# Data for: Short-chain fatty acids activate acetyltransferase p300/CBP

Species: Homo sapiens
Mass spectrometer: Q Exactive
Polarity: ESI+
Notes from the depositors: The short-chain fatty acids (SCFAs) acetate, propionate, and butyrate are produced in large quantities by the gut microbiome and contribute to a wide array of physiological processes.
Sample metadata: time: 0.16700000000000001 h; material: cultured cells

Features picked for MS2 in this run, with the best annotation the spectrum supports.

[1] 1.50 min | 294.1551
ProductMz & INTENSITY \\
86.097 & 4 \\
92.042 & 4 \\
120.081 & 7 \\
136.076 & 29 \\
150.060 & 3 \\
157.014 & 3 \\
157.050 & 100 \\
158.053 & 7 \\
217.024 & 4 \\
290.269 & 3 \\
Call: The ion is C12H24NO7+. Confidence 1.00.

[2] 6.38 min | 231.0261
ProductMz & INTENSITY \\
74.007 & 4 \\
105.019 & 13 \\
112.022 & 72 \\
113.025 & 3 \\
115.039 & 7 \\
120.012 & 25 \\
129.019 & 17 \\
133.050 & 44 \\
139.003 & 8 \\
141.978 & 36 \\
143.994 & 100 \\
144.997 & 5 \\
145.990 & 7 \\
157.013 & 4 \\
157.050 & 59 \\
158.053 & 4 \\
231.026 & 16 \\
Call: Likely formula C8H10N2O2S2 ([M+H]+, ion C8H11N2O2S2+). Confidence 1.00.
Ranked candidates for C8H10N2O2S2 [M+H]+: 2-amino-3-(pyridin-2-yldisulfanyl)propanoic acid, NC(CSSc1ccccn1)C(=O)O, p=52%; none of these, p=48%
Annotated peaks: 112.022: C5H6NS+; 120.012: C3H6NO2S+; 141.978: C5H4NS2+; 143.994: C5H6NS2+; 231.026: C8H11N2O2S2+ precursor

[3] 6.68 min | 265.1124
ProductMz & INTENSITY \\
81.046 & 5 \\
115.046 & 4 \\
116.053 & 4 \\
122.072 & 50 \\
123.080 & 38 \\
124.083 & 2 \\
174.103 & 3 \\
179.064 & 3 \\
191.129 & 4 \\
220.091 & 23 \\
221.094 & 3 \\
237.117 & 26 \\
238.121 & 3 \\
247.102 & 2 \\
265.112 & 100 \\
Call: The ion is C12H17N4OS+. Confidence 0.93.
Annotated peaks: 81.046: C4H5N2+; 116.053: C5H10NS+; 122.072: C6H8N3+; 123.080: C6H9N3+•; 174.103: C10H12N3+; 179.064: C9H11N2S+; 191.129: C10H15N4+; 220.091: C11H14N3S+; 237.117: C11H17N4S+; 247.102: C12H15N4S+; 265.112: C12H17N4OS+ precursor

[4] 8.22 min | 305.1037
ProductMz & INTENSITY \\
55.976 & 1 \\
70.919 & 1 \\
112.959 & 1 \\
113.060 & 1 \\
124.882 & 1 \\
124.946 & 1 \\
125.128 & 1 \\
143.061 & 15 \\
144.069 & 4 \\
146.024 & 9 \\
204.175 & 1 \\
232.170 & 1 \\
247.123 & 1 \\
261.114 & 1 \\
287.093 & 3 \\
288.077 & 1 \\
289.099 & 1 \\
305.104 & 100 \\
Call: Likely formula C17H12N4O2 ([M+H]+, ion C17H13N4O2+). Class: Diazanaphthalenes. Confidence 0.91.
Ranked candidates for C17H12N4O2 [M+H]+: O=c1[nH]c2ccccc2c(=O)n1N=Cc1c[nH]c2ccccc12, p=19%; O=c1[nH]c2ccccc2c(=O)n1Nc1ccc2ccccc2n1 (in silico), p=14%; none of these, p=67%
Annotated peaks: 143.061: C9H7N2+; 144.069: C9H8N2+•; 261.114: C16H13N4+; 287.093: C17H11N4O+; 288.077: C17H10N3O2+; 305.104: C17H13N4O2+ precursor

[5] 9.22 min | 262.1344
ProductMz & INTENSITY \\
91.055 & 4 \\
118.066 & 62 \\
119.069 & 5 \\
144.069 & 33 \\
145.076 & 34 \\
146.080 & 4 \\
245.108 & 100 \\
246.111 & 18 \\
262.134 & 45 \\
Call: Likely formula C17H15N3 ([M+H]+, ion C17H16N3+). Confidence 0.98.
Ranked candidates for C17H15N3 [M+H]+: N-[(E)-(2-methylphenyl)methylideneamino]quinolin-2-amine, Cc1ccccc1C=NNc1ccc2ccccc2n1, p=47%; N-[(E)-(4-methylphenyl)methylideneamino]quinolin-2-amine, Cc1ccc(C=NNc2ccc3ccccc3n2)cc1, p=19%; none of these, p=34%
Annotated peaks: 118.066: C8H8N+; 144.069: C9H8N2+•; 145.076: C9H9N2+; 245.108: C17H13N2+; 262.134: C17H16N3+ precursor

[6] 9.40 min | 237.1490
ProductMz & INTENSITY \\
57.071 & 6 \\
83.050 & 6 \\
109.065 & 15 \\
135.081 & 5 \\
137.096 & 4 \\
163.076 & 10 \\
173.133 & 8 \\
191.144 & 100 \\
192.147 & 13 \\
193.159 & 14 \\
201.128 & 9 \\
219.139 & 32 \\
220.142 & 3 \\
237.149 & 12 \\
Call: Likely formula C14H20O3 ([M+H]+, ion C14H21O3+). Confidence 0.97.
Annotated peaks: 57.071: C4H9+; 83.050: C5H7O+; 109.065: C7H9O+; 135.081: C9H11O+; 163.076: C10H11O2+; 173.133: C13H17+; 191.144: C13H19O+; 193.159: C13H21O+; 201.128: C14H17O+; 219.139: C14H19O2+; 237.149: C14H21O3+ precursor

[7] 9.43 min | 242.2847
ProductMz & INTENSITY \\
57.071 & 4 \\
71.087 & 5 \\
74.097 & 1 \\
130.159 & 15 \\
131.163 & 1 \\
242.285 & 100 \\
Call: The ion is C16H36N+. Class: Organonitrogen compounds. Confidence 1.00.
Annotated peaks: 57.071: C4H9+; 71.087: C5H11+; 74.097: C4H12N+; 130.159: C8H20N+; 242.285: C16H36N+ precursor

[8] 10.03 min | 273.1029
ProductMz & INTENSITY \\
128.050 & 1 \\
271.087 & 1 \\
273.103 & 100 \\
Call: The ion is C18H13N2O+. Confidence 0.98.
Annotated peaks: 128.050: C9H6N+; 273.103: C18H13N2O+ precursor
